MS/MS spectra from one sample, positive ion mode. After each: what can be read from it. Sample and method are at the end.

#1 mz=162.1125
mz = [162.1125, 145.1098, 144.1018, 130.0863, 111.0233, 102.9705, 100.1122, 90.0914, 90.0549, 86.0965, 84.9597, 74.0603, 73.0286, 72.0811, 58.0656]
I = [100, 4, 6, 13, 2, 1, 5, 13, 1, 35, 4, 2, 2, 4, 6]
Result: Composition C7H16NO3+; not identified further. Retention 19 s.
Annotated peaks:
  58.0656: C3H8N+ (loss of C4H8O3)
  72.0811: C4H10N+ (loss of C3H6O3)
  73.0286: C3H5O2+ (loss of C4H11NO)
  74.0603: C3H8NO+ (loss of C4H8O2)
  86.0965: C5H12N+ (loss of C2H4O3)
  90.0914: C4H12NO+ (loss of C3H4O2)
  100.1122: C6H14N+ (loss of CH2O3)
  130.0863: C6H12NO2+ (loss of CH4O)
  144.1018: C7H14NO2+ (loss of H2O)
  162.1125: C7H16NO3+ precursor

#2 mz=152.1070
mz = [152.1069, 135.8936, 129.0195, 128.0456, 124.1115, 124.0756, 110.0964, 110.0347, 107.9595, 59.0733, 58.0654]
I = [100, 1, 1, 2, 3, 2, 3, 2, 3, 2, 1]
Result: Composition C9H14NO+; not identified further. Retention 24 s.
Candidates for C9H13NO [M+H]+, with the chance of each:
  1-ethyl-5-methyl-2-methylidenepyridin-4-one, C=C1CC(=O)C(C)=CN1CC 0.05
  3,4a,5,6,7,8-hexahydro-2H-quinolin-4-one, O=C1CCN=C2CCCCC12 0.05
  4-propa-1,2-dienylazepan-2-one, C=C=CC1CCCNC(=O)C1 0.05
  not listed 0.85
Annotated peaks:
  58.0654: C3H8N+ (loss of C6H6O)
  110.0964: C7H12N+ (loss of C2H2O)
  124.0756: C7H10NO+ (loss of C2H4)
  124.1115: C8H14N+ (loss of CO)
  152.1069: C9H14NO+ precursor

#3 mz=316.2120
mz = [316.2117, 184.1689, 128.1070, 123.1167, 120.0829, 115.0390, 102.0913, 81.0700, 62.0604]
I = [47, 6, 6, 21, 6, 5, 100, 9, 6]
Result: C16H30NO5+; most likely C16H29NO5 as [M+H]+. No structure assigned. Likely class: Fatty Acyls. Retention 121 s.
Candidates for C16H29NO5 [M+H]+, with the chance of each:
  COC(=O)CCC(=O)OCCN1C(C)(C)CC(O)CC1(C)C 0.11
  CC1(C)CC(OC(=O)CCCC(=O)O)CC(C)(C)N1CCO (in silico) 0.03
  COC(=O)CCC(=O)OC1CC(C)(C)N(CCO)C(C)(C)C1 (in silico) 0.03
  not listed 0.83
Annotated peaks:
  62.0604: C2H8NO+
  81.0700: C6H9+
  102.0913: C5H12NO+
  115.0390: C5H7O3+
  123.1167: C9H15+ (loss of C7H15NO5)
  128.1070: C7H14NO+ (loss of C9H16O4)
  184.1689: C11H22NO+ (loss of C5H8O4)
  316.2117: C16H30NO5+ precursor

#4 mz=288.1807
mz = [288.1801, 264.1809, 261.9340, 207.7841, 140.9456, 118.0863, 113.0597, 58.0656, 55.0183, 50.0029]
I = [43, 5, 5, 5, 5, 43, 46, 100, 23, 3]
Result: Best ion formula, uncertain: C14H26NO5+. Retention 162 s.
Annotated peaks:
  55.0183: C3H3O+
  58.0656: C3H8N+
  113.0597: C6H9O2+ (loss of C8H17NO3)
  118.0863: C5H12NO2+ (loss of C9H14O3)
  288.1801: C14H26NO5+ precursor

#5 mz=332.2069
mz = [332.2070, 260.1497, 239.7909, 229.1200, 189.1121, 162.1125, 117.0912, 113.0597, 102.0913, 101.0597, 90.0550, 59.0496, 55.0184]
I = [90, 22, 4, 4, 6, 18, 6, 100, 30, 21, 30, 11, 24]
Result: Precursor ion composition C16H30NO6+; no structure assigned. Retention 180 s.
Annotated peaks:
  55.0184: C3H3O+
  59.0496: C3H7O+
  90.0550: C3H8NO2+
  101.0597: C5H9O2+
  102.0913: C5H12NO+
  113.0597: C6H9O2+
  117.0912: C6H13O2+
  162.1125: C7H16NO3+ (loss of C9H14O3)
  189.1121: C9H17O4+ (loss of C7H13NO2)
  260.1497: C12H22NO5+ (loss of C4H8O)
  332.2070: C16H30NO6+ precursor

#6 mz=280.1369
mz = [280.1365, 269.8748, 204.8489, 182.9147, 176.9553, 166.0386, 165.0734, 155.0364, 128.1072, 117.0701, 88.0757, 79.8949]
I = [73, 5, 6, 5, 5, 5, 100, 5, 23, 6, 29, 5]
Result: Best structure, with high confidence: 2-Methyl-4'-(methylthio)-2-morpholinopropiophenone, CSc1ccc(C(=O)C(C)(C)N2CCOCC2)cc1 (C15H21NO2S, [M+H]+). Likely class: Benzene and substituted derivatives. Retention 203 s.
Candidates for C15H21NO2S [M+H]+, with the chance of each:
  2-Methyl-4'-(methylthio)-2-morpholinopropiophenone, CSc1ccc(C(=O)C(C)(C)N2CCOCC2)cc1 0.97
  not listed 0.03
Annotated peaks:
  88.0757: C4H10NO+ (*N1CCOCC1)
  117.0701: C9H9+ (loss of C6H13NO2S)
  128.1072: C7H14NO+ (*C(C)(C)N1CCOCC1)
  165.0734: C10H13S+ (loss of C5H9NO2)
  280.1365: C15H22NO2S+ precursor

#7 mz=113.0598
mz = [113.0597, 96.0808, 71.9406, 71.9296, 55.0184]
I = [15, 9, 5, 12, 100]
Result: Composition C6H9O2+; not identified further. Retention 215 s.
Annotated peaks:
  55.0184: C3H3O+ (loss of C3H6O)
  113.0597: C6H9O2+ precursor

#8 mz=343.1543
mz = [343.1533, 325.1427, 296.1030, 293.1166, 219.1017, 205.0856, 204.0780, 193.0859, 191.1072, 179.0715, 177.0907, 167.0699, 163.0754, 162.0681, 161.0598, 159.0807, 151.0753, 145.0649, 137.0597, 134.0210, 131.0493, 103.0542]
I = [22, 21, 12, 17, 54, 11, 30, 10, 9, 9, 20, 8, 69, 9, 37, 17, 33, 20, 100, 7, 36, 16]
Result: Composition C20H23O5+; not identified further. Retention 233 s.
Annotated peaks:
  103.0542: C8H7+
  131.0493: C9H7O+
  137.0597: C8H9O2+
  145.0649: C10H9O+ (loss of C10H14O4)
  151.0753: C9H11O2+ (loss of C11H12O3)
  159.0807: C11H11O+ (loss of C9H12O4)
  161.0598: C10H9O2+ (loss of C10H14O3)
  163.0754: C10H11O2+ (loss of C10H12O3)
  167.0699: C9H11O3+ (loss of C11H12O2)
  177.0907: C11H13O2+ (loss of C9H10O3)
  191.1072: C12H15O2+ (loss of C8H8O3)
  193.0859: C11H13O3+ (loss of C9H10O2)
  204.0780: C12H12O3+•
  205.0856: C12H13O3+ (loss of C8H10O2)
  219.1017: C13H15O3+ (loss of C7H8O2)
  293.1166: C19H17O3+ (loss of CH6O2)
  325.1427: C20H21O4+ (loss of H2O)
  343.1533: C20H23O5+ precursor

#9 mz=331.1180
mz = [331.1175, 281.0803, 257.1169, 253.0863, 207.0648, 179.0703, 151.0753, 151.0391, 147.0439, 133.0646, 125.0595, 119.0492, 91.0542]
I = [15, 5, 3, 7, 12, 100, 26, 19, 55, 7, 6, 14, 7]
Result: C18H19O6+; most likely C18H18O6 as [M+H]+. No structure assigned. Retention 255 s.
Annotated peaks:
  91.0542: C7H7+
  119.0492: C8H7O+
  125.0595: C7H9O2+
  133.0646: C9H9O+ (loss of C9H10O5)
  147.0439: C9H7O2+ (loss of C9H12O4)
  151.0391: C8H7O3+ (loss of C10H12O3)
  151.0753: C9H11O2+ (loss of C9H8O4)
  179.0703: C10H11O3+ (loss of C8H8O3)
  207.0648: C11H11O4+ (loss of C7H8O2)
  253.0863: C16H13O3+ (loss of C2H6O3)
  281.0803: C17H13O4+ (loss of CH6O2)
  331.1175: C18H19O6+ precursor

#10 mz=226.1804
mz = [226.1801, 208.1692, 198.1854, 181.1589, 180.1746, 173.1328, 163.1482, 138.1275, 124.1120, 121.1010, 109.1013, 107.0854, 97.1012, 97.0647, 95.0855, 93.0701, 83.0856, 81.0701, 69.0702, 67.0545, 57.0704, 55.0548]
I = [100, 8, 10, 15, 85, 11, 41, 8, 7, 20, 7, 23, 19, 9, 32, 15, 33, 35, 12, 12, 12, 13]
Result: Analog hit: FA 13:1;O2 | [M+H-H2O]+ | delta -0.9840 | +HN -O. (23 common, 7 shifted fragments) That gives C13H24NO2+. Suggests O replaced by NH (such as acid to amide). The scaffold is a hypothesis. Retention 262 s.
Annotated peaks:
  55.0548: C4H7+ (loss of C9H17NO2)
  57.0704: C4H9+ (loss of C9H15NO2)
  67.0545: C5H7+ (loss of C8H17NO2)
  69.0702: C5H9+ (loss of C8H15NO2)
  81.0701: C6H9+ (loss of C7H15NO2)
  83.0856: C6H11+ (loss of C7H13NO2)
  93.0701: C7H9+ (loss of C6H15NO2)
  95.0855: C7H11+ (loss of C6H13NO2)
  97.0647: C6H9O+ (loss of C7H15NO)
  97.1012: C7H13+ (loss of C6H11NO2)
  107.0854: C8H11+ (loss of C5H13NO2)
  109.1013: C8H13+ (loss of C5H11NO2)
  121.1010: C9H13+ (loss of C4H11NO2)
  124.1120: C8H14N+ (loss of C5H10O2)
  138.1275: C9H16N+ (loss of C4H8O2)
  163.1482: C12H19+ (loss of CH5NO2)
  180.1746: C12H22N+ (loss of CH2O2)
  181.1589: C12H21O+ (loss of CH3NO)
  226.1801: C13H24NO2+ precursor

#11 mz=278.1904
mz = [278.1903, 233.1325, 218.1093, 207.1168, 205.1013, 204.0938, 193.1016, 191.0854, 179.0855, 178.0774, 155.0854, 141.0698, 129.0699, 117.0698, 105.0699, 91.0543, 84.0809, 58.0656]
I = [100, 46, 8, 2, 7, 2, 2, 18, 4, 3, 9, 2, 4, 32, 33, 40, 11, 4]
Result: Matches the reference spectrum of Amitriptyline. Formula C20H23N, ion [M+H]+, structure CN(C)CCC=C1c2ccccc2CCc2ccccc21. (Dibenzocycloheptenes). Retention 265 s.
Annotated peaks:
  58.0656: C3H8N+ dimethyliminium
  84.0809: C5H10N+ (loss of C15H14)
  91.0543: C7H7+ benzyl/tropylium
  105.0699: C8H9+ (loss of C12H15N)
  117.0698: C9H9+ (loss of C11H15N)
  129.0699: C10H9+ (loss of C10H15N)
  141.0698: C11H9+ (loss of C9H15N)
  155.0854: C12H11+ (loss of C8H13N)
  179.0855: C14H11+ (loss of C6H13N)
  191.0854: C15H11+ (loss of C5H13N)
  193.1016: C15H13+ (loss of C5H11N)
  205.1013: C16H13+ (*C=C1c2ccccc2CCc2ccccc21)
  207.1168: C16H15+ (*C=C1c2ccccc2CCc2ccccc21)
  218.1093: C17H14+•
  233.1325: C18H17+ (loss of C2H7N)
  278.1903: C20H24N+ precursor

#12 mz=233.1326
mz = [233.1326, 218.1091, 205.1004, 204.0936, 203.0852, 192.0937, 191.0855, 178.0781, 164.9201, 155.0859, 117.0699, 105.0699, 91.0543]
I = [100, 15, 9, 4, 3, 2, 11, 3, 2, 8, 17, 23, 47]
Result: Composition C18H17+; not identified further. Retention 267 s.
Annotated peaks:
  91.0543: C7H7+ (loss of C11H10)
  105.0699: C8H9+ (loss of C10H8)
  117.0699: C9H9+ (loss of C9H8)
  155.0859: C12H11+ (loss of C6H6)
  191.0855: C15H11+ (loss of C3H6)
  203.0852: C16H11+ (loss of C2H6)
  205.1004: C16H13+ (loss of C2H4)
  218.1091: C17H14+•
  233.1326: C18H17+ precursor

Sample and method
Source given for the study: environmental samples
Instrument: Q Exactive
Study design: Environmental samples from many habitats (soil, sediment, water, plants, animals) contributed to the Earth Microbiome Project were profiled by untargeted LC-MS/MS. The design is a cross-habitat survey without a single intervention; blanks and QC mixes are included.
Material: soil
Method: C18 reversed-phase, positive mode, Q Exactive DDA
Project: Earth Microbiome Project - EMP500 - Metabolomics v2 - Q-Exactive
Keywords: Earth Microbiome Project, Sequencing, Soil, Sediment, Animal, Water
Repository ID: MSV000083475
